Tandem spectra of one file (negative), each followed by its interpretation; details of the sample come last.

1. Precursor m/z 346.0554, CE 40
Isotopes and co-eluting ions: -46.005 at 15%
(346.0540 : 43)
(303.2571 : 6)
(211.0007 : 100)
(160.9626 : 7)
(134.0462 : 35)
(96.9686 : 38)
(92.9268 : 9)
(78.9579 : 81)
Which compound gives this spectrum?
Ion formula C10H13N5O7P-; adduct and structure open. Class: Purine nucleotides. Estimated probability 1.00. Retention time: 67 s.
Peak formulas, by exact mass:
78.9579 = O3P-
96.9686 = H2O4P-
134.0462 = C5H4N5-
160.9626 = C4H2O5P- (loss of C6H11N5O2)
346.0540 = precursor

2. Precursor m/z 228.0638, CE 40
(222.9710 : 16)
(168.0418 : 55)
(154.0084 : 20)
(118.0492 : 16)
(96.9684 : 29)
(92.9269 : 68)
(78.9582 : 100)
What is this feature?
Ion formula C6H15NO6P-; adduct and structure open. Class: Organic phosphoric acids and derivatives. Estimated probability 1.00. Retention time: 72 s.
Peak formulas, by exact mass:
78.9582 = O3P- (loss of C6H15NO3)
96.9684 = H2O4P- (loss of C6H13NO2)
118.0492 = C4H8NO3- (loss of C2H7O3P)
168.0418 = C4H11NO4P- (loss of C2H4O2)

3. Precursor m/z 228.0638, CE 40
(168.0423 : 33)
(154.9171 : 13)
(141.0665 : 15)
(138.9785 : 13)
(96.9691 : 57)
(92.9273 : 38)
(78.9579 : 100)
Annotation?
Ion formula C6H15NO6P-; adduct and structure open. Estimated probability 1.00. Retention time: 64 s.
Peak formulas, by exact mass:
78.9579 = O3P- (loss of C6H15NO3)
96.9691 = H2O4P- (loss of C6H13NO2)
138.9785 = C2H4O5P- (loss of C4H11NO)
168.0423 = C4H11NO4P- (loss of C2H4O2)

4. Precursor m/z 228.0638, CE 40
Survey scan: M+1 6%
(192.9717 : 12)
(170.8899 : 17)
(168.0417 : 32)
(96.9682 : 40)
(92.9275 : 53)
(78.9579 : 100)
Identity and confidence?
Ion formula C6H15NO6P-; adduct and structure open. Class: Organic phosphoric acids and derivatives. Estimated probability 1.00. Retention time: 60 s.
Peak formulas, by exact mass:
78.9579 = O3P- (loss of C6H15NO3)
96.9682 = H2O4P- (loss of C6H13NO2)
168.0417 = C4H11NO4P- (loss of C2H4O2)

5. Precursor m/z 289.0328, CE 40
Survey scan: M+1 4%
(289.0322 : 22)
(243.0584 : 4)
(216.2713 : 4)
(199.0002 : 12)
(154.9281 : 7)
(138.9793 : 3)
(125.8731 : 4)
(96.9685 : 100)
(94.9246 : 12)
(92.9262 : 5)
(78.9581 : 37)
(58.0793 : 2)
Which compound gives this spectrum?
Likely formula C7H15O10P ([M-H]-, ion C7H14O10P-). Estimated probability 0.99. Retention time: 65 s.
Peak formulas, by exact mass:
78.9581 = O3P-
96.9685 = H2O4P- (loss of C7H12O6)
199.0002 = C4H8O7P- (loss of C3H6O3)
289.0322 = precursor
Possible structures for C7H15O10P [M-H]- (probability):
O=CC(O)C(O)C(O)C(O)C(O)COP(=O)(O)O: 11%
O=P(O)(O)OCC1OC(O)(CO)C(O)C(O)C1O: 6%
other: 83%

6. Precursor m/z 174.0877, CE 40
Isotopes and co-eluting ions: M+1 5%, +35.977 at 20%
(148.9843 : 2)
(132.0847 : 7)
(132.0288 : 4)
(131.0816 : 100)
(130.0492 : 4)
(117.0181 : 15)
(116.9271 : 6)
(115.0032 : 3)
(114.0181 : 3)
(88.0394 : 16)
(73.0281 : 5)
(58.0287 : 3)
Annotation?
Likely formula C6H13N3O3 ([M-H]-, ion C6H12N3O3-). Estimated probability 1.00. Retention time: 64 s.
Peak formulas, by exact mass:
73.0281 = C3H5O2- (loss of C3H7N3O)
88.0394 = C3H6NO2- (loss of C3H6N2O)
130.0492 = C5H8NO3- (loss of CH4N2)
131.0816 = C5H11N2O2- (loss of HNCO)
Possible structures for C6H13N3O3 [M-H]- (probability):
Citrulline, NC(=O)NCCCC(N)C(=O)O: 30%
other: 70%

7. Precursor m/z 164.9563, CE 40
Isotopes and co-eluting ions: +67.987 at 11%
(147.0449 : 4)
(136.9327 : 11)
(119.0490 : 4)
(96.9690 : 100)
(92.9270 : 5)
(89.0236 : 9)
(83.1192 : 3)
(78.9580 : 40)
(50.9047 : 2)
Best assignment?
Unknown. Retention time: 72 s.

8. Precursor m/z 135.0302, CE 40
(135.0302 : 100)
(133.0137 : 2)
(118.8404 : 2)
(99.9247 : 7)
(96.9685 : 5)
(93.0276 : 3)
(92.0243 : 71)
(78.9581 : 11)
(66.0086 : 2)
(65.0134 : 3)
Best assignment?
Ion formula C5H3N4O-; adduct and structure open. Estimated probability 0.92. Retention time: 63 s.
Peak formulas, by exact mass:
65.0134 = C3HN2- (loss of C2H2N2O)
92.0243 = C4H2N3- (loss of HNCO)
135.0302 = precursor

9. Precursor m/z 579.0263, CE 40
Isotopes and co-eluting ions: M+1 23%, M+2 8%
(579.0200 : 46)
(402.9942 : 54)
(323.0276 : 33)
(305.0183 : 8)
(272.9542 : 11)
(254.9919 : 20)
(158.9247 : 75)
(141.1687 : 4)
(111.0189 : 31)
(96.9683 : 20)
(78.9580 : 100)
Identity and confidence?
Neutral formula C15H22N2O18P2 ([M-H]-); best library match Uridine 5'-diphosphoglucuronic acid, SMILES O=P(O)(OC1OC(C(=O)O)C(O)C(O)C1O)OP(=O)(O)OCC1OC(n2ccc(O)nc2=O)C(O)C1O. Isomers are not excluded. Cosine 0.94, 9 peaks. Retention time: 64 s.
Peak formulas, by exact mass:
78.9580 = O3P-
96.9683 = H2O4P-
111.0189 = C4H3N2O2-
305.0183 = C7H15O9P2-
323.0276 = C7H17O10P2-
579.0200 = precursor

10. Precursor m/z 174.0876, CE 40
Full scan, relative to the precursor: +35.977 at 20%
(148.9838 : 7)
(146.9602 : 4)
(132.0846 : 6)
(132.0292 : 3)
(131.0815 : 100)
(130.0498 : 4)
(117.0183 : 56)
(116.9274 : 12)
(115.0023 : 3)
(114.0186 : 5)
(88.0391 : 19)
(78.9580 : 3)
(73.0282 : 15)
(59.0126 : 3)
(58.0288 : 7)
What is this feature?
Likely formula C6H13N3O3 ([M-H]-, ion C6H12N3O3-). Class: Carboxylic acids and derivatives. Estimated probability 0.99. Retention time: 61 s.
Peak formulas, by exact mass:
58.0288 = C2H4NO- (loss of C4H8N2O2)
73.0282 = C3H5O2- (loss of C3H7N3O)
88.0391 = C3H6NO2- (loss of C3H6N2O)
114.0186 = C4H4NO3- (loss of C2H8N2)
130.0498 = C5H8NO3- (loss of CH4N2)
131.0815 = C5H11N2O2- (loss of HNCO)
Possible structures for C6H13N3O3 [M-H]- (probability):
Citrulline, NC(=O)NCCCC(N)C(=O)O: 30%
other: 70%

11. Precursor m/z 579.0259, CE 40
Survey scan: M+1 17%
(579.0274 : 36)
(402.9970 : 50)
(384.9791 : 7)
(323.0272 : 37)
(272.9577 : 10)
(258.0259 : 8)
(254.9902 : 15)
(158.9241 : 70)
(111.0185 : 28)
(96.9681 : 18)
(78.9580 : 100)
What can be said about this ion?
Neutral formula C15H22N2O18P2 ([M-H]-); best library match Uridine 5'-diphosphoglucuronic acid, SMILES O=C(O)C1OC(OP(=O)(O)OP(=O)(O)OCC2OC(n3ccc(O)nc3=O)C(O)C2O)C(O)C(O)C1O. Isomers are not excluded. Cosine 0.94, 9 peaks. Retention time: 74 s.
Peak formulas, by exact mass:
78.9580 = O3P-
96.9681 = H2O4P-
111.0185 = C4H3N2O2-
254.9902 = C6H8O9P-
384.9791 = C10H10O14P- (loss of C5H11N2O4P)
579.0274 = precursor

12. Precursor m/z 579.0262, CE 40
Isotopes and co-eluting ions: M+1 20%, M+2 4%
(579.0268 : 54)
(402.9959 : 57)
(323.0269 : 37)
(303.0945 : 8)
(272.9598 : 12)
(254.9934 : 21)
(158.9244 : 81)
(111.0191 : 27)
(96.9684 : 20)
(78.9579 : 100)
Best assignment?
Putatively Uridine 5'-diphosphoglucuronic acid (C15H22N2O18P2, [M-H]-): O=C(O)C1OC(OP(=O)(O)OP(=O)(O)OCC2OC(n3ccc(O)nc3=O)C(O)C2O)C(O)C(O)C1O Stereochemistry is not determined. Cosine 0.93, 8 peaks. Retention time: 67 s.
Peak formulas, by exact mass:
78.9579 = O3P-
96.9684 = H2O4P-
111.0191 = C4H3N2O2-
579.0268 = precursor

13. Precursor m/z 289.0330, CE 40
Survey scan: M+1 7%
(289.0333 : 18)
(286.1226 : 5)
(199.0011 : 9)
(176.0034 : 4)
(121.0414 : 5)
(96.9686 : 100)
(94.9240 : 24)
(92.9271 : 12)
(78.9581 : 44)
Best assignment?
Likely formula C7H15O10P ([M-H]-, ion C7H14O10P-). Estimated probability 0.99. Retention time: 72 s.
Peak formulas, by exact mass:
78.9581 = O3P-
96.9686 = H2O4P- (loss of C7H12O6)
289.0333 = precursor
Possible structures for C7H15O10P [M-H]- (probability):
O=CC(O)C(O)C(O)C(O)C(O)COP(=O)(O)O: 11%
O=P(O)(O)OCC1OC(O)(CO)C(O)C(O)C1O: 6%
other: 83%

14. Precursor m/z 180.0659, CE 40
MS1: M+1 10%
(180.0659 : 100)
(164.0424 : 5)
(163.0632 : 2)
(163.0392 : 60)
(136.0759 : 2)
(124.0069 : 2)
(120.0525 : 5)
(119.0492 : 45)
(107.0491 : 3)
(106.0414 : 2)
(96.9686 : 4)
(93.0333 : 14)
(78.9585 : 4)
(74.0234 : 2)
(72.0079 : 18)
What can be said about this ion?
Putatively Tyrosine (C9H11NO3, [M-H]-): NC(Cc1ccc(O)cc1)C(=O)O. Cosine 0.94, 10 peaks. Retention time: 62 s.
Peak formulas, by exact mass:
72.0079 = C2H2NO2- (loss of C7H8O)
74.0234 = C2H4NO2- glycinate
93.0333 = C6H5O- from *c1ccc(O)cc1
107.0491 = C7H7O- from *Cc1ccc(O)cc1
119.0492 = C8H7O- (loss of CH3NO2)
136.0759 = C8H10NO- (loss of CO2)
163.0392 = C9H7O3- (loss of NH3)
180.0659 = precursor

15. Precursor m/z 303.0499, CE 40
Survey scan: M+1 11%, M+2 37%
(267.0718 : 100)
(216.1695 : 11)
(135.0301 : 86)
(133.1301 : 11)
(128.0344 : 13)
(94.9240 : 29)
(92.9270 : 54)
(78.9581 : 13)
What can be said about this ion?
Likely formula C10H12N4O5 ([M+Cl]-, ion C10H12ClN4O5-). Class: Purine nucleosides. Estimated probability 0.98. Retention time: 70 s.
Peak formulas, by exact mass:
78.9581 = CClO2-
128.0344 = C5H6NO3- (loss of C5H6ClN3O2)
135.0301 = C5H3N4O- (loss of C5H9ClO4)
267.0718 = C10H11N4O5- (loss of HCl)
Possible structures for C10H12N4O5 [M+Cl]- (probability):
Inosine, O=c1nc[nH]c2c1ncn2C1OC(CO)C(O)C1O: 30%
Allopurinol riboside, OCC1OC(n2ncc3c(O)ncnc32)C(O)C1O: 3%
other: 67%

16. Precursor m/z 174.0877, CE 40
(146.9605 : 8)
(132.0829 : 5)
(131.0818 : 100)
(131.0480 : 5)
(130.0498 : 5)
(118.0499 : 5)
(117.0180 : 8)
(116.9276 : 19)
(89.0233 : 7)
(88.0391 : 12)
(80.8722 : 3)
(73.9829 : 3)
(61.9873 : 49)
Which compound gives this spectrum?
Ion formula C6H12N3O3-; adduct and structure open. Estimated probability 0.98. Retention time: 71 s.
Peak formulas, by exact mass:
88.0391 = C3H6NO2- (loss of C3H6N2O)
89.0233 = C3H5O3- (loss of C3H7N3)
118.0499 = C4H8NO3- (loss of C2H4N2)
130.0498 = C5H8NO3- (loss of CH4N2)
131.0818 = C5H11N2O2- (loss of HNCO)

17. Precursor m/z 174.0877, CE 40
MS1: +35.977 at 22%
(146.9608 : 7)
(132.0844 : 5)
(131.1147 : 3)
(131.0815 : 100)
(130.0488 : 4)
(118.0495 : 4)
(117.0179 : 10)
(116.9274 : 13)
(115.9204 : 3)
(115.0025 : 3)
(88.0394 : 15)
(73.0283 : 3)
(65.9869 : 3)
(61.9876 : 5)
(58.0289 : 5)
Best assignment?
Likely formula C6H13N3O3 ([M-H]-, ion C6H12N3O3-). Estimated probability 0.99. Retention time: 68 s.
Peak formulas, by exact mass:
58.0289 = C2H4NO- (loss of C4H8N2O2)
88.0394 = C3H6NO2- (loss of C3H6N2O)
118.0495 = C4H8NO3- (loss of C2H4N2)
131.0815 = C5H11N2O2- (loss of HNCO)
Possible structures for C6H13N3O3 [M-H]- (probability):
Citrulline, NC(=O)NCCCC(N)C(=O)O: 30%
other: 70%

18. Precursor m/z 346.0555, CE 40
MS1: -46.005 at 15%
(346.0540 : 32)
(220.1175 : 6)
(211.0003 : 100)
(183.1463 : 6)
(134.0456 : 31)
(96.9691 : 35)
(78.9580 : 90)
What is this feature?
Ion formula C10H13N5O7P-; adduct and structure open. Estimated probability 1.00. Retention time: 64 s.
Peak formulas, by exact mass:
78.9580 = O3P-
96.9691 = H2O4P-
346.0540 = precursor

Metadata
Organism or sample type: Homo sapiens
Instrument: Thermo Q Exactive HF-X Orbitrap
Sample: strain: SNU-668 Erastin-resistant; method: negative ion mode; genotype: non-targeting control shRNA; material: gastric cancer cells; treatment: Control; chromatography: Reversed phase; ACQUITY UPLC HSS T3 (100 x 2.1 mm, 1.8 µm)
Dataset: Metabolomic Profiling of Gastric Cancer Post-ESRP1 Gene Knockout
